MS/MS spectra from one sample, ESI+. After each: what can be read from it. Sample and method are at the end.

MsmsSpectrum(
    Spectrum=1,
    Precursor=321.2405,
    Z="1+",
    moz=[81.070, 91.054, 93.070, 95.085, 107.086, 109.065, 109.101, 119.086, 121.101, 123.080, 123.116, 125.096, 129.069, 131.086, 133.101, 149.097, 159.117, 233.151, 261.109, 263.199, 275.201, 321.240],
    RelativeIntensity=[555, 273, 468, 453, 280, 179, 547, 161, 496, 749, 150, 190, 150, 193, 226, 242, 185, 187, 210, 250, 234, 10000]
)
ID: The ion is C18H34NaO3+. This ion alone may not settle the call. RT = 11.8 min.
Assigned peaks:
  m/z 81.070 C6H9+
  m/z 91.054 C7H7+
  m/z 93.070 C7H9+
  m/z 95.085 C7H11+
  m/z 107.086 C8H11+
  m/z 109.065 C7H9O+
  m/z 109.101 C8H13+
  m/z 119.086 C9H11+
  m/z 121.101 C9H13+
  m/z 123.080 C8H11O+ (C10H23NaO2 lost)
  m/z 123.116 C9H15+ (C9H19NaO3 lost)
  m/z 125.096 C8H13O+ (C10H21NaO2 lost)
  m/z 131.086 C10H11+ (C8H23NaO3 lost)
  m/z 133.101 C10H13+ (C8H21NaO3 lost)
  m/z 149.097 C10H13O+ (C8H21NaO2 lost)
  m/z 159.117 C12H15+ (C6H19NaO3 lost)
  m/z 233.151 C13H22NaO2+ (C5H12O lost)
  m/z 263.199 C15H28NaO2+ (C3H6O lost)
  m/z 321.240 C18H34NaO3+ precursor

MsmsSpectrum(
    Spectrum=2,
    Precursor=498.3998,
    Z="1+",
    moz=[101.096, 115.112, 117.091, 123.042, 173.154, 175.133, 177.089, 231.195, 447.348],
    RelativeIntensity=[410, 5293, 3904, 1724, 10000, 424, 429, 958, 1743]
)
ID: Ion C25H56NO8+, likely [M+NH4]+ of C25H52O8; structure open. Class: Organooxygen compounds. RT = 12.4 min.
Chance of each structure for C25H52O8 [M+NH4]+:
  CCCCOCC(C)OCC(C)OCC(C)OCC(C)OCC(C)OCC(C)OCC(C)O: 0.30
  CC(C)COC(C)COC(C)COC(C)COC(C)COC(C)COC(C)COC(C)CO: 0.08
  CCC(C)OCC(C)OCC(C)OCC(C)OCC(C)OCC(C)OCC(C)OCC(C)O: 0.06
  CCCCOC(C)COC(C)COC(C)COC(C)COC(C)COC(C)COC(C)CO: 0.06
  not listed: 0.50
Assigned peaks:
  m/z 101.096 C6H13O+
  m/z 115.112 C7H15O+
  m/z 117.091 C6H13O2+
  m/z 173.154 C10H21O2+
  m/z 175.133 C9H19O3+
  m/z 231.195 C13H27O3+

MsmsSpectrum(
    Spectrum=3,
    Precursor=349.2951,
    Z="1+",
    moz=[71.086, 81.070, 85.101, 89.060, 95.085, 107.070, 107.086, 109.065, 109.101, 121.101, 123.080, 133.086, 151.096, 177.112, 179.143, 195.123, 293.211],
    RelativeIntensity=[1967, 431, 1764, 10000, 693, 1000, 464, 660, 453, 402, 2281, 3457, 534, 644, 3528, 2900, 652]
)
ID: Ion C19H41O5+, likely [M+H]+ of C19H40O5; structure open. RT = 13.0 min.
Chance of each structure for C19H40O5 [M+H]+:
  2-[2-[2-(2-undecoxyethoxy)ethoxy]ethoxy]ethanol, CCCCCCCCCCCOCCOCCOCCOCCO: 0.47
  not listed: 0.53
Assigned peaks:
  m/z 71.086 C5H11+
  m/z 81.070 C6H9+
  m/z 85.101 C6H13+
  m/z 95.085 C7H11+
  m/z 107.070 C4H11O3+
  m/z 107.086 C8H11+
  m/z 109.065 C7H9O+
  m/z 109.101 C8H13+
  m/z 121.101 C9H13+
  m/z 123.080 C8H11O+
  m/z 151.096 C6H15O4+ (C13H26O lost)
  m/z 179.143 C12H19O+ (C7H22O4 lost)
  m/z 195.123 C8H19O5+ (C11H22 lost)

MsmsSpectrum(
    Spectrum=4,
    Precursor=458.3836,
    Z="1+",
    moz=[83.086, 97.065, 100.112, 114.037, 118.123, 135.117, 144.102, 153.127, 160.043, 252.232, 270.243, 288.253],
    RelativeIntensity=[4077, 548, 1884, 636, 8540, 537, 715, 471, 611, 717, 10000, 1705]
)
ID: Ion C26H52NO5+, likely [M+H]+ of C26H51NO5; structure open. RT = 13.5 min.
Assigned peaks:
  m/z 83.086 C6H11+
  m/z 97.065 C6H9O+
  m/z 100.112 C6H14N+
  m/z 118.123 C6H16NO+
  m/z 135.117 C10H15+
  m/z 144.102 C7H14NO2+
  m/z 153.127 C10H17O+
  m/z 252.232 C16H30NO+
  m/z 270.243 C16H32NO2+ (C10H20O3 lost)
  m/z 288.253 C16H34NO3+ (C10H18O2 lost)

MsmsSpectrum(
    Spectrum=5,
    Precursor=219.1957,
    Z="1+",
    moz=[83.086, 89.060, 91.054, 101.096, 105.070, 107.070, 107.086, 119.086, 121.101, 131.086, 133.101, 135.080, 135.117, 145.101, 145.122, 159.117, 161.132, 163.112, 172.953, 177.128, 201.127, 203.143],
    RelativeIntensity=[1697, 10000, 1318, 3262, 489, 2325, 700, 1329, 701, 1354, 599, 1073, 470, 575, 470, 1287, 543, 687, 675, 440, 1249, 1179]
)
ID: Ion C12H27O3+, likely [M+H]+ of C12H26O3; structure open. RT = 11.9 min.
Assigned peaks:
  m/z 83.086 C6H11+ (C6H16O3 lost)
  m/z 101.096 C6H13O+ (C6H14O2 lost)
  m/z 107.070 C4H11O3+ (C8H16 lost)
  m/z 107.086 C8H11+ (C4H16O3 lost)
  m/z 121.101 C9H13+ (C3H14O3 lost)
  m/z 135.117 C10H15+ (C2H12O3 lost)
  m/z 145.122 C8H17O2+ (C4H10O lost)

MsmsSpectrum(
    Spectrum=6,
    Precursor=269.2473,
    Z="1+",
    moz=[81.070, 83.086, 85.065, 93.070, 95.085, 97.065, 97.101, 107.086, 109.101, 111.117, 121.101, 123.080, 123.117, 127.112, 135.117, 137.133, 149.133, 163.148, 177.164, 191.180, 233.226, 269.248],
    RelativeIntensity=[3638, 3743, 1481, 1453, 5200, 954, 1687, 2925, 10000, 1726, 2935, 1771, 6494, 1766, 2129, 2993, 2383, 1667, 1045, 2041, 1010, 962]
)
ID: Ion C17H33O2+, likely [M+H]+ of C17H32O2; structure open. RT = 12.6 min.
Assigned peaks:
  m/z 81.070 C6H9+ (C11H24O2 lost)
  m/z 83.086 C6H11+ (C11H22O2 lost)
  m/z 85.065 C5H9O+ (C12H24O lost)
  m/z 93.070 C7H9+ (C10H24O2 lost)
  m/z 95.085 C7H11+ (C10H22O2 lost)
  m/z 97.065 C6H9O+ (C11H24O lost)
  m/z 97.101 C7H13+ (C10H20O2 lost)
  m/z 107.086 C8H11+ (C9H22O2 lost)
  m/z 109.101 C8H13+ (C9H20O2 lost)
  m/z 111.117 C8H15+ (C9H18O2 lost)
  m/z 121.101 C9H13+ (C8H20O2 lost)
  m/z 123.080 C8H11O+ (C9H22O lost)
  m/z 123.117 C9H15+ (C8H18O2 lost)
  m/z 127.112 C8H15O+ (C9H18O lost)
  m/z 135.117 C10H15+ (C7H18O2 lost)
  m/z 137.133 C10H17+ (C7H16O2 lost)
  m/z 191.180 C14H23+ (C3H10O2 lost)
  m/z 233.226 C17H29+ (2 H2O lost)
  m/z 269.248 C17H33O2+ precursor

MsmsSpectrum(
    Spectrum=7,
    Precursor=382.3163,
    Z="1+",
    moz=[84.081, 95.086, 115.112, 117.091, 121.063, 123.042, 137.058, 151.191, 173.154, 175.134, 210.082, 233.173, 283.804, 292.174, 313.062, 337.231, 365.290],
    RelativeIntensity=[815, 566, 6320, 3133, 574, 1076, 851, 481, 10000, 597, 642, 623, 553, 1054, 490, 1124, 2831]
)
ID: Ion C19H44NO6+, likely [M+NH4]+ of C19H40O6; structure open. RT = 11.6 min.
Chance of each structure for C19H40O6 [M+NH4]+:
  5,8,11,14-tetramethyl-4,7,10,13,16-pentaoxaicosan-2-ol, CCCCOCC(C)OCC(C)OCC(C)OCC(C)OCC(C)O: 0.47
  CCCCOC(C)COC(C)COC(C)COC(C)COC(C)CO: 0.11
  CC(C)COC(C)COC(C)COC(C)COC(C)COC(C)CO: 0.09
  not listed: 0.33
Assigned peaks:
  m/z 95.086 C7H11+
  m/z 115.112 C7H15O+
  m/z 117.091 C6H13O2+
  m/z 173.154 C10H21O2+
  m/z 175.134 C9H19O3+
  m/z 365.290 C19H41O6+ (NH3 lost)

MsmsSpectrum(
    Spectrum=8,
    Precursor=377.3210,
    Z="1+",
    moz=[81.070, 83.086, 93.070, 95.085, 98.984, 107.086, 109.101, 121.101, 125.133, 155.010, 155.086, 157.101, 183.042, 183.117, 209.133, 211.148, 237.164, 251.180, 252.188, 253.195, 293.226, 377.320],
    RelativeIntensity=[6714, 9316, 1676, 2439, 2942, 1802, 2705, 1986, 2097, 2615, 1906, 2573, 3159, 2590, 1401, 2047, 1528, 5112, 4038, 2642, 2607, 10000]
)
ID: The ion is C28H41+. RT = 11.9 min.
Chance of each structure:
  CC(C)C(C)C=CC(C)C1CCC2C3=CC=C4C=CCCC4(C)C3=CCC21C as [M+H]+: 0.10
  1alpha-hydroxyvitamin D2, C=C1C(=CC=C2CCCC3(C)C2CCC3C(C)C=CC(C)C(C)C)CC(O)CC1O as [M+H-2H2O]+: 0.03
  not listed: 0.87
Assigned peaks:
  m/z 81.070 C6H9+
  m/z 83.086 C6H11+
  m/z 93.070 C7H9+
  m/z 95.085 C7H11+
  m/z 107.086 C8H11+
  m/z 109.101 C8H13+
  m/z 121.101 C9H13+
  m/z 125.133 C9H17+
  m/z 155.086 C12H11+
  m/z 157.101 C12H13+
  m/z 183.117 C14H15+ (C14H26 lost)
  m/z 209.133 C16H17+ (C12H24 lost)
  m/z 211.148 C16H19+ (C12H22 lost)
  m/z 237.164 C18H21+ (C10H20 lost)
  m/z 251.180 C19H23+ (C9H18 lost)
  m/z 252.188 C19H24+•
  m/z 253.195 C19H25+ (C9H16 lost)
  m/z 293.226 C22H29+ (C6H12 lost)
  m/z 377.320 C28H41+ precursor

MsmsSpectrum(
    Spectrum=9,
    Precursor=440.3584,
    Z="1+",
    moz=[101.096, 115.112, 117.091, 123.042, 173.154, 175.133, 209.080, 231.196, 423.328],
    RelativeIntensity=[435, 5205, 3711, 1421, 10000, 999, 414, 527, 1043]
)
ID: Ion C22H50NO7+, likely [M+NH4]+ of C22H46O7; structure open. RT = 12.0 min.
Chance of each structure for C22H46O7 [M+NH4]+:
  CCCCOCC(C)OCC(C)OCC(C)OCC(C)OCC(C)OCC(C)O: 0.42
  CCCCOC(C)COC(C)COC(C)COC(C)COC(C)COC(C)CO: 0.18
  CC(C)COC(C)COC(C)COC(C)COC(C)COC(C)COC(C)CO: 0.09
  not listed: 0.31
Assigned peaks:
  m/z 101.096 C6H13O+
  m/z 115.112 C7H15O+
  m/z 117.091 C6H13O2+
  m/z 173.154 C10H21O2+
  m/z 175.133 C9H19O3+
  m/z 231.196 C13H27O3+

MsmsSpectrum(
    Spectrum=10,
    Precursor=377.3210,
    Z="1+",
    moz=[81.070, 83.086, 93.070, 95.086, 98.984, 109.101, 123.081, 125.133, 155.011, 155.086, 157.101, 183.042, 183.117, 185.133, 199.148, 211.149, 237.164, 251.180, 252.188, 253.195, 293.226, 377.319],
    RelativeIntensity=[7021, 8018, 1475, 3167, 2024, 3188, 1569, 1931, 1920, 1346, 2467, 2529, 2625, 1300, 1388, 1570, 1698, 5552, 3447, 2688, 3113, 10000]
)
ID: The ion is C28H41+. RT = 12.6 min.
Chance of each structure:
  CC(C)C(C)C=CC(C)C1CCC2C3=CC=C4C=CCCC4(C)C3=CCC21C as [M+H]+: 0.10
  1alpha-hydroxyvitamin D2, C=C1C(=CC=C2CCCC3(C)C2CCC3C(C)C=CC(C)C(C)C)CC(O)CC1O as [M+H-2H2O]+: 0.03
  not listed: 0.87
Assigned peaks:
  m/z 81.070 C6H9+
  m/z 83.086 C6H11+
  m/z 93.070 C7H9+
  m/z 95.086 C7H11+
  m/z 109.101 C8H13+
  m/z 125.133 C9H17+
  m/z 155.086 C12H11+
  m/z 157.101 C12H13+
  m/z 183.117 C14H15+ (C14H26 lost)
  m/z 185.133 C14H17+ (C14H24 lost)
  m/z 199.148 C15H19+ (C13H22 lost)
  m/z 211.149 C16H19+ (C12H22 lost)
  m/z 237.164 C18H21+ (C10H20 lost)
  m/z 251.180 C19H23+ (C9H18 lost)
  m/z 252.188 C19H24+•
  m/z 253.195 C19H25+ (C9H16 lost)
  m/z 293.226 C22H29+ (C6H12 lost)
  m/z 377.319 C28H41+ precursor

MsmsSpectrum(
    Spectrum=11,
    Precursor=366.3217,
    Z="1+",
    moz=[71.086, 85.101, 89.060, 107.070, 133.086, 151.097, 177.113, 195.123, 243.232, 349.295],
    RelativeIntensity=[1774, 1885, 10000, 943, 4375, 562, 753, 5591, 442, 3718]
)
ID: Ion C19H44NO5+, likely [M+NH4]+ of C19H40O5; structure open. Class: Organooxygen compounds. RT = 13.0 min.
Chance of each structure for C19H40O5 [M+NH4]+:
  2-[2-[2-(2-undecoxyethoxy)ethoxy]ethoxy]ethanol, CCCCCCCCCCCOCCOCCOCCOCCO: 0.49
  not listed: 0.51
Assigned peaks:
  m/z 71.086 C5H11+
  m/z 85.101 C6H13+
  m/z 107.070 C4H11O3+
  m/z 151.097 C6H15O4+
  m/z 195.123 C8H19O5+ (C11H25N lost)
  m/z 349.295 C19H41O5+ (NH3 lost)

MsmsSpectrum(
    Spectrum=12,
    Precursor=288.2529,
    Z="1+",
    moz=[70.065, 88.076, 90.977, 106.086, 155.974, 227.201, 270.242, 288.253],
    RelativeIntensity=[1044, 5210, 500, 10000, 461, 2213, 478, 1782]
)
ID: C16H33NO3, seen as [M+H]+. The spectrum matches Lauryl diethanolamide, C(C)CCCCCCCCCC(=O)N(CCO)CCO (MSI level 2). Chain, branch and double-bond positions are not determined. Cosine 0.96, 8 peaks. RT = 11.5 min.
Assigned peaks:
  m/z 70.065 C4H8N+
  m/z 88.076 C4H10NO+
  m/z 106.086 C4H12NO2+ (C12H22O lost)
  m/z 227.201 C14H27O2+ (C2H7NO lost)
  m/z 270.242 C16H32NO2+ (H2O lost)
  m/z 288.253 C16H34NO3+ precursor

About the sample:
Instrument: Q Exactive
Run type: blank
Method: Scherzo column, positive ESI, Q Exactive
Project: Tomato Endophyte Positive Mode
Keywords: Tomato, Endophyte
